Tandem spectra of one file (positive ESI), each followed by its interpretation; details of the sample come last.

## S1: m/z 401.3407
401.3387:0.117 (C27H45O2+ precursor), 383.3258:0.159, 373.9591:0.066, 365.3232:0.086, 299.2398:0.147,
253.1955:0.094, 211.1516:0.073, 201.1636:0.072 (C15H21+), 197.1330:0.066 (C15H17+), 189.1626:0.086,
177.1271:0.113 (C12H17O+), 173.1321:0.096 (C13H17+), 171.1165:0.077 (C13H15+), 163.1117:0.112 (C11H15O+), 159.1221:0.150,
151.1496:0.069, 148.0753:0.065, 147.1158:0.081 (C11H15+), 133.9742:0.074, 133.1024:0.088,
123.1154:0.068, 123.0818:0.078, 121.1039:0.088, 115.9650:0.233, 110.0683:0.104,
109.0652:1.000 (C7H9O+), 97.0656:0.474 (C6H9O+), 95.0866:0.140
Composition C27H45O2+; not identified further. Likely class: Steroids and steroid derivatives. Elutes at 484 s.
Ranked candidates for C27H44O2 [M+H]+: 28% 7-alpha-hydroxy-4-cholesten-3-one, CC(C)CCCC(C)C1CCC2C3C(O)CC4=CC(=O)CCC4(C)C3CCC12C | 12% CC(C)CCCC(C)C1(O)CCC2C3CCC4=CC(=O)CCC4(C)C3CCC21C | 6% CCC(CCC(C)(C)O)C1CCC2C3CCC4=CC(=O)CCC4(C)C3CCC12C | 5% CC(C)CC(O)CC(C)C1CCC2C3CCC4=CC(=O)CCC4(C)C3CCC12C | 5% 3-oxocholest-4-en-26-ol, CC(CO)CCCC(C)C1CCC2C3CCC4=CC(=O)CCC4(C)C3CCC12C | 44% not listed

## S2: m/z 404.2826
342.2933:0.028, 341.2869:0.179, 340.2840:1.000 (C20H38NO3+ (CH4OS lost)), 295.2847:0.056, 294.2797:0.312 (C19H36NO+ (C2H6O3S lost)),
264.2679:0.142 (C18H34N+ (C3H8O4S lost)), 166.0533:0.254 (C5H12NO3S+), 150.0276:0.024, 149.0267:0.253 (C5H9O3S+), 102.0554:0.053 (C4H8NO2+)
C21H42NO4S+; most likely C21H41NO4S as [M+H]+. No structure assigned. Likely class: Carboxylic acids and derivatives. Elutes at 414 s.
Ranked candidates for C21H41NO4S [M+H]+: 14% 2-(hexadecanoylamino)-4-methylsulfinylbutanoic acid, CCCCCCCCCCCCCCCC(=O)NC(CCS(C)=O)C(=O)O (in silico) | 86% not listed

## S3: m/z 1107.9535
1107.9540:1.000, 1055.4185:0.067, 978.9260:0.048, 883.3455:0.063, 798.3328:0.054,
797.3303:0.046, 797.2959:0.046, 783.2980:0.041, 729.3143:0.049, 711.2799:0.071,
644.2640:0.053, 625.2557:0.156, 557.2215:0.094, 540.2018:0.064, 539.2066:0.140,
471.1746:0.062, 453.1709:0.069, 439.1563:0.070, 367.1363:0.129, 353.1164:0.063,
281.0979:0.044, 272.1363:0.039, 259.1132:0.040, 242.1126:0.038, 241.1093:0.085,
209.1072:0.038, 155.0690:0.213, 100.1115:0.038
Unassigned. Elutes at 479 s.

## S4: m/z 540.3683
505.3506:0.130, 504.3469:0.413 (C33H46NO3+ (2 H2O lost)), 340.2707:0.132, 339.2683:0.491 (C24H35O+), 322.2617:0.101,
321.2576:0.359 (C24H33+), 297.2200:0.074, 248.1283:0.094 (C14H18NO3+), 243.1754:0.057, 239.1797:0.057 (C18H23+),
231.1740:0.057 (C16H23O+), 229.1944:0.077 (C17H25+), 229.1585:0.159 (C16H21O+), 227.1796:0.085 (C17H23+), 225.1648:0.079,
215.1800:0.135 (C16H23+), 213.1630:0.083 (C16H21+), 211.1487:0.105 (C16H19+), 201.1632:0.082 (C15H21+), 199.1475:0.078 (C15H19+),
177.1275:0.054 (C12H17O+), 167.0897:0.095, 166.0862:1.000 (C9H12NO2+), 161.1316:0.069 (C12H17+), 159.1165:0.063 (C12H15+),
147.1179:0.073, 135.1160:0.064 (C10H15+), 120.0810:0.558 (C8H10N+)
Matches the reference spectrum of Phe-DCA. Formula C33H49NO5, ion [M+H]+, structure CC(CCC(=O)NC(Cc1ccccc1)C(=O)O)C1CCC2C3CCC4CC(O)CCC4(C)C3CC(O)C12C. Ambiguous: Phenylalanine conjugated chenodeoxycholic acid (CC(CCC(=O)NC(Cc1ccccc1)C(=O)O)C1CCC2C3C(O)CC4CC(O)CCC4(C)C3CCC12C) fits too. Elutes at 377 s.

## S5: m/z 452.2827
397.3138:0.067, 389.2848:0.107, 388.2832:1.000 (C24H38NO3+ (CH4OS lost)), 359.1908:0.100, 341.1745:0.222,
323.2905:0.078, 265.1986:0.089 (C17H29S+ (C8H13NO4 lost)), 255.1823:0.068, 249.1907:0.068, 245.2207:0.085,
244.2155:0.071, 243.2009:0.080, 191.1416:0.082, 185.0363:0.085, 175.1506:0.095 (C10H23S+),
171.0793:0.065, 166.0524:0.853 (C5H12NO3S+), 161.0931:0.066, 151.0260:0.081, 149.0262:0.347 (C5H9O3S+),
145.1013:0.112 (C11H13+), 137.0952:0.078 (C9H13O+), 135.1182:0.071, 131.0887:0.080 (C7H15S+), 123.1183:0.153,
120.0805:0.116 (C8H10N+), 115.0367:0.215, 91.0535:0.099 (C7H7+)
Composition C25H42NO4S+; not identified further. Elutes at 404 s.

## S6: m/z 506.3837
471.3655:0.289, 470.3630:1.000 (C30H48NO3+ (2 H2O lost)), 340.2714:0.188, 339.2680:0.796, 322.2596:0.141,
321.2579:0.609, 297.2208:0.106, 243.1743:0.107 (C17H23O+), 241.1947:0.098 (C18H25+), 239.1796:0.118 (C18H23+),
231.1753:0.092, 229.1945:0.110 (C17H25+), 229.1588:0.211 (C16H21O+), 227.1787:0.146 (C17H23+), 225.1638:0.101 (C17H21+),
215.1794:0.278 (C16H23+), 214.1435:0.214 (C11H20NO3+), 213.1635:0.127 (C16H21+), 211.1485:0.198 (C16H19+), 203.1432:0.098 (C14H19O+),
201.1638:0.164 (C15H21+), 175.1478:0.098 (C13H19+), 161.1317:0.117 (C12H17+), 159.1174:0.116 (C12H15+), 147.1168:0.106 (C11H15+),
135.1166:0.107 (C10H15+), 133.1022:0.116, 132.1021:0.703 (C6H14NO2+)
Composition C30H52NO5+; not identified further. Likely class: Steroids and steroid derivatives. Elutes at 372 s.

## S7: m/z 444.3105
243.1712:0.042, 203.1840:0.027, 191.1081:0.034, 189.1654:0.025, 183.0853:0.046,
182.0808:0.453 (C9H12NO3+), 177.1336:0.030, 167.0658:0.022, 166.0576:0.068, 165.0914:0.085,
165.0544:0.803 (C9H9O3+), 161.1304:0.048, 159.1173:0.025, 148.0489:0.027, 147.1165:0.025 (C11H15+),
147.0767:0.026, 147.0444:0.065 (C9H7O2+), 137.0777:0.127, 136.0757:1.000 (C8H10NO+), 124.0470:0.029,
123.0440:0.182 (C7H7O2+), 121.1009:0.022 (C9H13+), 119.0488:0.120 (C8H7O+), 109.1013:0.021 (C8H13+), 95.0485:0.035 (C6H7O+),
93.0708:0.025 (C7H9+), 91.0537:0.049 (C7H7+), 81.0698:0.028 (C6H9+)
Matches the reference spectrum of FA 18:2 amide of tyrosine: C27H41NO4, ion [M+H]+. Class: N-acyl amide. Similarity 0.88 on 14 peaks. Elutes at 433 s.

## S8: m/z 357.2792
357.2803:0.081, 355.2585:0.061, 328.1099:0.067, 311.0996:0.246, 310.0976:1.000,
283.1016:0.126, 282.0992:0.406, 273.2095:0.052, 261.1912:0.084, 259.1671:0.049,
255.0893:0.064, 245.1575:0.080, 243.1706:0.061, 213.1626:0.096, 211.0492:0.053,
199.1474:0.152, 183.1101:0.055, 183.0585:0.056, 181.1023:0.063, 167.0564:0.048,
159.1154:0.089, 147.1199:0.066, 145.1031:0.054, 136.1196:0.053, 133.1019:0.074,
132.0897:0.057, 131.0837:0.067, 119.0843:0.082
Unknown. Elutes at 345 s.

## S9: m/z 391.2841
356.2659:0.076, 355.2625:0.461 (C24H35O2+ (2 H2O lost)), 337.2512:0.212, 319.2411:0.086 (C24H31+ (H8O4 lost)), 310.2599:0.170,
309.2573:1.000 (C23H33+ (CH6O4 lost)), 245.1529:0.092 (C16H21O2+ (C8H18O2 lost)), 227.1789:0.155 (C17H23+ (C7H16O4 lost)), 227.1435:0.073, 215.1792:0.225 (C16H23+ (C8H16O4 lost)),
213.1636:0.200 (C16H21+ (C8H18O4 lost)), 201.1633:0.165 (C15H21+ (C9H18O4 lost)), 199.1481:0.276 (C15H19+ (C9H20O4 lost)), 187.1485:0.085 (C14H19+), 185.1317:0.092 (C14H17+),
173.1323:0.100 (C13H17+), 171.1167:0.069 (C13H15+), 161.1320:0.091 (C12H17+), 159.1169:0.117 (C12H15+), 157.1009:0.083 (C12H13+),
149.1322:0.196 (C11H17+), 147.1159:0.143 (C11H15+), 145.1012:0.499 (C11H13+), 133.1008:0.102 (C10H13+), 121.1009:0.083 (C9H13+),
119.0853:0.077 (C9H11+), 109.1018:0.060 (C8H13+), 107.0862:0.075 (C8H11+)
[M+H]+ of 12-Ketolithocholic acid (C24H38O4); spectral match. C1(O)CCC2(C)C(CCC3C2CC(=O)C2(C)C(C(C)CCC(=O)O)CCC32)C1. (Steroids and steroid derivatives). Elutes at 338 s.

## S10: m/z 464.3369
429.3240:0.248 (C27H43NO3+•), 428.3152:1.000 (C27H42NO3+ (2 H2O lost)), 340.2740:0.177, 339.2680:0.614 (C24H35O+ (C3H11NO4 lost)), 322.2616:0.147,
321.2566:0.615 (C24H33+ (C3H13NO5 lost)), 297.2243:0.114, 257.1887:0.146, 239.1767:0.105, 229.1948:0.108 (C17H25+),
229.1593:0.193 (C16H21O+), 225.1627:0.233 (C17H21+), 217.1572:0.099, 215.1783:0.292, 213.1627:0.248 (C16H21+),
211.1464:0.250, 201.1635:0.137 (C15H21+), 177.1288:0.129, 175.1488:0.126 (C13H19+), 173.1313:0.136,
172.0967:0.131 (C8H14NO3+), 163.1474:0.116 (C12H19+), 161.1307:0.136, 147.1165:0.103 (C11H15+), 135.1182:0.185,
133.1027:0.097, 131.0861:0.106 (C10H11+), 107.0839:0.129
[M+H]+ of C27H45NO5: Ala-DCA, CC(NC(=O)CCC(C)C1CCC2C3CCC4CC(O)CCC4(C)C3CC(O)C12C)C(=O)O, or an isomer much like it. Likely class: Steroids and steroid derivatives. Elutes at 332 s.
Ranked candidates for C27H45NO5 [M+H]+: 16% Ala-DCA, CC(NC(=O)CCC(C)C1CCC2C3CCC4CC(O)CCC4(C)C3CC(O)C12C)C(=O)O | 4% CC(CCC(=O)N(C)CC(=O)O)C1CCC2C3C(O)CC4CCCCC4(C)C3CC(O)C12C | 3% CC(CCC(=O)N(C)CC(=O)O)C1CCC2C3CCC4CC(O)CCC4(C)C3CC(O)C12C | 77% not listed

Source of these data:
Sample origin: Mus musculus
Mass spectrometer: impact
Run details: health: healthy; extract: methanol-water (1:1); material: caecum tissue; method: C18 RP-UHPLC, Bruker Maxis Impact, positive ESI
Dataset: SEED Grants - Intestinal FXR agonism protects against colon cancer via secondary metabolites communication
Keywords: SEED Grants, Mouse, GNPS, Metabolomics
Accession: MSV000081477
